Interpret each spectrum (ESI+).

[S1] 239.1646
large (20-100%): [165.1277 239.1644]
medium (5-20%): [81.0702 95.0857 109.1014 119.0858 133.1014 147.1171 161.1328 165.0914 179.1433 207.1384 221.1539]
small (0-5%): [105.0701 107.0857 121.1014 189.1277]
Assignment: Level 3: related to the [M+H]+ ion of Methyl jasmonate, CCC=CCC1C(=O)CCC1CC(=O)OC, with +CH2 (+14.0157 Da). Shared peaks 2, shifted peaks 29. That gives C14H22O3 ([M+H]+). Likely change: one more CH2 (methylated form or homolog). The scaffold is a hypothesis. Observed at 9.6 min.
Assigned peaks: 81.0702: C6H9+; 95.0857: C7H11+; 105.0701: C8H9+; 107.0857: C8H11+; 109.1014: C8H13+; 119.0858: C9H11+; 121.1014: C9H13+; 147.1171: C11H15+ loss of C3H8O3; 161.1328: C12H17+ loss of C2H6O3; 165.0914: C10H13O2+ loss of C4H10O; 165.1277: C11H17O+ loss of C3H6O2; 179.1433: C12H19O+ loss of C2H4O2; 189.1277: C13H17O+ loss of CH6O2; 207.1384: C13H19O2+ loss of CH4O; 221.1539: C14H21O2+ loss of H2O; 239.1644: C14H23O3+ precursor

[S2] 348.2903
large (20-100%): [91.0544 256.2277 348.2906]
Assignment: The ion is C22H38NO2+. Observed at 9.6 min.
Assigned peaks: 91.0544: C7H7+; 256.2277: C15H30NO2+ loss of C7H8; 348.2906: C22H38NO2+ precursor

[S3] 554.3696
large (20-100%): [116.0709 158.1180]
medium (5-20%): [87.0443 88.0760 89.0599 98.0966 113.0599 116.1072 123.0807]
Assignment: The ion is C30H52NO8+. Likely class: Organooxygen compounds. Observed at 9.7 min.
Assigned peaks: 87.0443: C4H7O2+; 88.0760: C4H10NO+; 98.0966: C6H12N+; 113.0599: C6H9O2+; 116.0709: C5H10NO2+; 116.1072: C6H14NO+; 123.0807: C8H11O+; 158.1180: C8H16NO2+

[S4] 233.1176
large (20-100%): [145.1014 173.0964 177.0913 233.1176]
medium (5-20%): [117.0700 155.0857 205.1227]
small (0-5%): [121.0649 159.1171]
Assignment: The ion is C14H17O3+. Observed at 9.7 min.
Assigned peaks: 117.0700: C9H9+; 121.0649: C8H9O+; 145.1014: C11H13+ loss of C3H4O3; 155.0857: C12H11+ loss of C2H6O3; 159.1171: C12H15+ loss of C2H2O3; 173.0964: C12H13O+ loss of C2H4O2; 177.0913: C11H13O2+ loss of C3H4O; 205.1227: C13H17O2+ loss of CO; 233.1176: C14H17O3+ precursor

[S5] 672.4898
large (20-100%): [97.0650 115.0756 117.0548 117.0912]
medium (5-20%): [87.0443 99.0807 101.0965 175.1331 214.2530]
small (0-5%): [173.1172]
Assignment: C33H70NO12+; most likely C33H66O12 as [M+NH4]+. No structure assigned. Observed at 9.8 min.
Assigned peaks: 87.0443: C4H7O2+; 97.0650: C6H9O+; 99.0807: C6H11O+; 101.0965: C6H13O+; 115.0756: C6H11O2+; 117.0548: C5H9O3+; 117.0912: C6H13O2+; 173.1172: C9H17O3+; 175.1331: C9H19O3+; 214.2530: C14H32N+
Chance of each structure for C33H66O12 [M+NH4]+: CC(O)COC(C)COC(C)COC(C)COC(C)COC(C)COC(C)COC(C)COC(C)COC(C)COCC1CO1 (in silico) 10%; not listed 90%

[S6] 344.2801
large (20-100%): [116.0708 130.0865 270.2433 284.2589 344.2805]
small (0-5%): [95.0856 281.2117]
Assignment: The ion is C19H38NO4+. Observed at 9.8 min.
Assigned peaks: 95.0856: C7H11+; 116.0708: C5H10NO2+; 130.0865: C6H12NO2+; 270.2433: C16H32NO2+ loss of C3H6O2; 281.2117: C17H29O3+ loss of C2H9NO; 284.2589: C17H34NO2+ loss of C2H4O2; 344.2805: C19H38NO4+ precursor

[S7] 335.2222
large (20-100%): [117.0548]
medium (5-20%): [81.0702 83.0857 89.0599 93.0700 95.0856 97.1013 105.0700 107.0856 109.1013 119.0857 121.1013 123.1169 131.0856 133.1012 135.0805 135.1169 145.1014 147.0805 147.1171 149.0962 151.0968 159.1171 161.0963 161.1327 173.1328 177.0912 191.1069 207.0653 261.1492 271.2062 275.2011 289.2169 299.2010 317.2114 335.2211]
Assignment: The ion is C20H31O4+. Observed at 9.8 min.
Assigned peaks: 81.0702: C6H9+; 83.0857: C6H11+; 93.0700: C7H9+; 95.0856: C7H11+; 97.1013: C7H13+; 105.0700: C8H9+; 107.0856: C8H11+; 109.1013: C8H13+; 117.0548: C5H9O3+; 119.0857: C9H11+; 121.1013: C9H13+; 123.1169: C9H15+; 131.0856: C10H11+; 135.0805: C9H11O+; 135.1169: C10H15+; 145.1014: C11H13+; 147.0805: C10H11O+; 147.1171: C11H15+; 149.0962: C10H13O+; 151.0968: C6H15O4+; 159.1171: C12H15+; 161.0963: C11H13O+; 161.1327: C12H17+; 173.1328: C13H17+; 177.0912: C11H13O2+; 191.1069: C12H15O2+; 207.0653: C11H11O4+; 261.1492: C16H21O3+ loss of C4H10O; 271.2062: C19H27O+ loss of CH2O2 + H2O; 275.2011: C18H27O2+ loss of C2H4O2; 289.2169: C19H29O2+ loss of CH2O2; 299.2010: C20H27O2+ loss of 2 H2O; 317.2114: C20H29O3+ loss of H2O; 335.2211: C20H31O4+ precursor

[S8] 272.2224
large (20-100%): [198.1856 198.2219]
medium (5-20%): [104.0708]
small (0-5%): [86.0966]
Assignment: C15H30NO3+; most likely C15H29NO3 as [M+H]+. No structure assigned. Observed at 9.8 min.
Assigned peaks: 86.0966: C5H12N+; 104.0708: C4H10NO2+; 198.1856: C12H24NO+ loss of C3H6O2; 198.2219: C13H28N+ loss of C2H2O3

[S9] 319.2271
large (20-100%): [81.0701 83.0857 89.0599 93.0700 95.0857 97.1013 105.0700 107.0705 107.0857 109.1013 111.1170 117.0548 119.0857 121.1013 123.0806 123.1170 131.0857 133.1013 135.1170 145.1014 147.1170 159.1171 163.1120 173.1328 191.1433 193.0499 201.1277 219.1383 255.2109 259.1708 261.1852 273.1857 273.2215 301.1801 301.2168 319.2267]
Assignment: The ion is C20H31O3+. Observed at 9.9 min.
Assigned peaks: 81.0701: C6H9+; 83.0857: C6H11+; 93.0700: C7H9+; 95.0857: C7H11+; 97.1013: C7H13+; 105.0700: C8H9+; 107.0705: C4H11O3+; 107.0857: C8H11+; 109.1013: C8H13+; 111.1170: C8H15+; 117.0548: C5H9O3+; 119.0857: C9H11+; 121.1013: C9H13+; 123.0806: C8H11O+; 123.1170: C9H15+; 131.0857: C10H11+; 135.1170: C10H15+; 145.1014: C11H13+; 147.1170: C11H15+; 159.1171: C12H15+; 163.1120: C11H15O+; 173.1328: C13H17+; 191.1433: C13H19O+; 201.1277: C14H17O+; 219.1383: C14H19O2+; 255.2109: C19H27+ loss of CH2O2 + H2O; 261.1852: C17H25O2+ loss of C3H6O; 273.1857: C18H25O2+ loss of C2H6O; 273.2215: C19H29O+ loss of CH2O2; 301.2168: C20H29O2+ loss of H2O; 319.2267: C20H31O3+ precursor

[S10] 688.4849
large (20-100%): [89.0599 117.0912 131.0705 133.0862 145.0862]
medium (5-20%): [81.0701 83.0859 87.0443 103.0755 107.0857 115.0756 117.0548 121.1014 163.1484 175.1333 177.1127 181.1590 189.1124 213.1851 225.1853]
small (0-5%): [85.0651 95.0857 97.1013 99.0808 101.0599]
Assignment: C33H70NO13+; most likely C33H66O13 as [M+NH4]+. No structure assigned. Observed at 9.9 min.
Assigned peaks: 81.0701: C6H9+; 83.0859: C6H11+; 85.0651: C5H9O+; 87.0443: C4H7O2+; 89.0599: C4H9O2+; 95.0857: C7H11+; 97.1013: C7H13+; 99.0808: C6H11O+; 101.0599: C5H9O2+; 103.0755: C5H11O2+; 107.0857: C8H11+; 115.0756: C6H11O2+; 117.0548: C5H9O3+; 117.0912: C6H13O2+; 121.1014: C9H13+; 131.0705: C6H11O3+; 145.0862: C7H13O3+; 163.1484: C12H19+; 175.1333: C9H19O3+; 177.1127: C8H17O4+; 181.1590: C12H21O+; 189.1124: C9H17O4+; 213.1851: C13H25O2+; 225.1853: C14H25O2+

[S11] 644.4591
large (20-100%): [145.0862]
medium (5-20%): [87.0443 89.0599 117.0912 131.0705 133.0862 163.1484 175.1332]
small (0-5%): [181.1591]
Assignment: C31H66NO12+; most likely C31H62O12 as [M+NH4]+. No structure assigned. Observed at 9.9 min.
Assigned peaks: 87.0443: C4H7O2+; 89.0599: C4H9O2+; 117.0912: C6H13O2+; 131.0705: C6H11O3+; 145.0862: C7H13O3+; 163.1484: C12H19+; 175.1332: C9H19O3+; 181.1591: C12H21O+

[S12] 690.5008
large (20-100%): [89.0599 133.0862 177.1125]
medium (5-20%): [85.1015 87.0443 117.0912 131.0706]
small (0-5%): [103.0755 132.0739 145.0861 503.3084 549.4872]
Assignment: C33H72NO13+; most likely C33H68O13 as [M+NH4]+. No structure assigned. Observed at 9.9 min.
Assigned peaks: 85.1015: C6H13+; 87.0443: C4H7O2+; 89.0599: C4H9O2+; 103.0755: C5H11O2+; 117.0912: C6H13O2+; 131.0706: C6H11O3+; 145.0861: C7H13O3+; 177.1125: C8H17O4+; 503.3084: C22H47O12+
Chance of each structure for C33H68O13 [M+NH4]+: CCCCCCCCCOCCOCCOCCOCCOCCOCCOCCOCCOCCOCCOCCOCCO 53%; not listed 47%

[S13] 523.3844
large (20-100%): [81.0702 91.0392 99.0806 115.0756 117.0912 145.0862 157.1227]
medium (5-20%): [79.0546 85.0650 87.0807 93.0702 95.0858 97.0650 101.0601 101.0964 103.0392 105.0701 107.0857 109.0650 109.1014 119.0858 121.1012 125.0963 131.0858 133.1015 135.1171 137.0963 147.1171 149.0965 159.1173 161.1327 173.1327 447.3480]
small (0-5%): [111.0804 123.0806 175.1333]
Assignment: The ion is C27H55O9+. Another ion of the same compound would help confirm this. Observed at 10.0 min.
Assigned peaks: 79.0546: C6H7+; 81.0702: C6H9+; 85.0650: C5H9O+; 87.0807: C5H11O+; 91.0392: C3H7O3+; 93.0702: C7H9+; 95.0858: C7H11+; 97.0650: C6H9O+; 99.0806: C6H11O+; 101.0601: C5H9O2+; 101.0964: C6H13O+; 103.0392: C4H7O3+; 105.0701: C8H9+; 107.0857: C8H11+; 109.0650: C7H9O+; 109.1014: C8H13+; 111.0804: C7H11O+; 115.0756: C6H11O2+; 117.0912: C6H13O2+; 119.0858: C9H11+; 121.1012: C9H13+; 123.0806: C8H11O+; 125.0963: C8H13O+; 131.0858: C10H11+; 135.1171: C10H15+; 137.0963: C9H13O+; 145.0862: C7H13O3+; 147.1171: C11H15+; 149.0965: C10H13O+; 157.1227: C9H17O2+; 159.1173: C12H15+; 161.1327: C12H17+; 173.1327: C13H17+; 175.1333: C9H19O3+

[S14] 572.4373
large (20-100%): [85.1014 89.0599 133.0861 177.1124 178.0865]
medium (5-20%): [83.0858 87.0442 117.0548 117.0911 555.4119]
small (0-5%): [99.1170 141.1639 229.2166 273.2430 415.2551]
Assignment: The ion is C28H62NO10+. Observed at 10.1 min.
Assigned peaks: 83.0858: C6H11+; 85.1014: C6H13+; 87.0442: C4H7O2+; 89.0599: C4H9O2+; 99.1170: C7H15+; 117.0548: C5H9O3+; 117.0911: C6H13O2+; 141.1639: C10H21+; 177.1124: C8H17O4+; 178.0865: C10H12NO2+; 229.2166: C14H29O2+; 273.2430: C16H33O3+; 415.2551: C18H39O10+; 555.4119: C28H59O10+ loss of NH3

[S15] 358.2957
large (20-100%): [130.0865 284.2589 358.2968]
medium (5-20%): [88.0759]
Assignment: The ion is C20H40NO4+. Observed at 10.1 min.
Assigned peaks: 88.0759: C4H10NO+; 130.0865: C6H12NO2+; 284.2589: C17H34NO2+ loss of C3H6O2; 358.2968: C20H40NO4+ precursor

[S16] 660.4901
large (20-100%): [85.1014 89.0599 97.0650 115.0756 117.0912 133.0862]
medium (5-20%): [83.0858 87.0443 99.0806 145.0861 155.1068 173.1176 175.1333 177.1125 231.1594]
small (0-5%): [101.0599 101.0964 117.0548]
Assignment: C32H70NO12+; most likely C32H66O12 as [M+NH4]+. No structure assigned. Observed at 10.1 min.
Assigned peaks: 83.0858: C6H11+; 85.1014: C6H13+; 87.0443: C4H7O2+; 89.0599: C4H9O2+; 97.0650: C6H9O+; 99.0806: C6H11O+; 101.0599: C5H9O2+; 101.0964: C6H13O+; 115.0756: C6H11O2+; 117.0548: C5H9O3+; 117.0912: C6H13O2+; 145.0861: C7H13O3+; 155.1068: C9H15O2+; 173.1176: C9H17O3+; 175.1333: C9H19O3+; 177.1125: C8H17O4+; 231.1594: C12H23O4+
Chance of each structure for C32H66O12 [M+NH4]+: CCCCCCCCCCOCCOCCOCCOCCOCCOCCOCCOCCOCCOCCOCCO 30%; not listed 70%

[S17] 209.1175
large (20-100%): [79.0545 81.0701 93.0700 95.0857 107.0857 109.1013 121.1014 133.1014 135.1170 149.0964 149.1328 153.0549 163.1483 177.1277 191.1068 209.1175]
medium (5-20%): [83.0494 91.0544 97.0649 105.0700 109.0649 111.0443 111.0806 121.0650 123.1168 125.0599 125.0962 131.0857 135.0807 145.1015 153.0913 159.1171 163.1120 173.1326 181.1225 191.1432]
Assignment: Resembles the [M+H-H2O]+ spectrum of 5-(6-Methyl-6-hydroxyheptyl)furan-2(5H)-one (CC(C)(O)CCCCCC1C=CC(=O)O1, m/z 195.1380); the precursor differs by +O -H2. (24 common, 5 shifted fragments) Ion formula C12H17O3+. The scaffold is a hypothesis. Observed at 10.1 min.
Assigned peaks: 79.0545: C6H7+; 81.0701: C6H9+; 83.0494: C5H7O+; 93.0700: C7H9+; 95.0857: C7H11+; 97.0649: C6H9O+; 105.0700: C8H9+; 107.0857: C8H11+; 109.0649: C7H9O+; 109.1013: C8H13+; 111.0443: C6H7O2+ loss of C6H10O; 111.0806: C7H11O+ loss of C5H6O2; 121.0650: C8H9O+ loss of C4H8O2; 121.1014: C9H13+ loss of C3H4O3; 123.1168: C9H15+ loss of C3H2O3; 125.0599: C7H9O2+ loss of C5H8O; 131.0857: C10H11+ loss of C2H6O3; 135.0807: C9H11O+ loss of C3H6O2; 135.1170: C10H15+ loss of C2H2O3; 149.0964: C10H13O+ loss of C2H4O2; 153.0549: C8H9O3+ loss of C4H8; 153.0913: C9H13O2+ loss of C3H4O; 163.1120: C11H15O+ loss of CH2O2; 191.1068: C12H15O2+ loss of H2O; 209.1175: C12H17O3+ precursor

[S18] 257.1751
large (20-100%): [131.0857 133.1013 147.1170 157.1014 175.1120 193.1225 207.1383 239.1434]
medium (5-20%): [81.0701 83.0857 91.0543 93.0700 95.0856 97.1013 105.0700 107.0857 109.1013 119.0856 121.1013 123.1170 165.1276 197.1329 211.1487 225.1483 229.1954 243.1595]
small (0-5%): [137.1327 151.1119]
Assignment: C14H25O4+; most likely C14H24O4 as [M+H]+. No structure assigned. Observed at 10.2 min.
Assigned peaks: 81.0701: C6H9+; 83.0857: C6H11+; 91.0543: C7H7+; 93.0700: C7H9+; 95.0856: C7H11+; 97.1013: C7H13+; 105.0700: C8H9+; 107.0857: C8H11+; 109.1013: C8H13+; 119.0856: C9H11+; 121.1013: C9H13+; 123.1170: C9H15+; 131.0857: C10H11+; 137.1327: C10H17+; 147.1170: C11H15+; 151.1119: C10H15O+; 157.1014: C12H13+; 165.1276: C11H17O+ loss of C3H8O3; 175.1120: C12H15O+ loss of C2H10O3; 193.1225: C12H17O2+ loss of C2H8O2; 207.1383: C13H19O2+ loss of CH6O2; 225.1483: C13H21O3+ loss of CH4O; 243.1595: C13H23O4+ loss of CH2

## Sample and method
Source given for the study: environmental samples
Instrument: Q Exactive
Study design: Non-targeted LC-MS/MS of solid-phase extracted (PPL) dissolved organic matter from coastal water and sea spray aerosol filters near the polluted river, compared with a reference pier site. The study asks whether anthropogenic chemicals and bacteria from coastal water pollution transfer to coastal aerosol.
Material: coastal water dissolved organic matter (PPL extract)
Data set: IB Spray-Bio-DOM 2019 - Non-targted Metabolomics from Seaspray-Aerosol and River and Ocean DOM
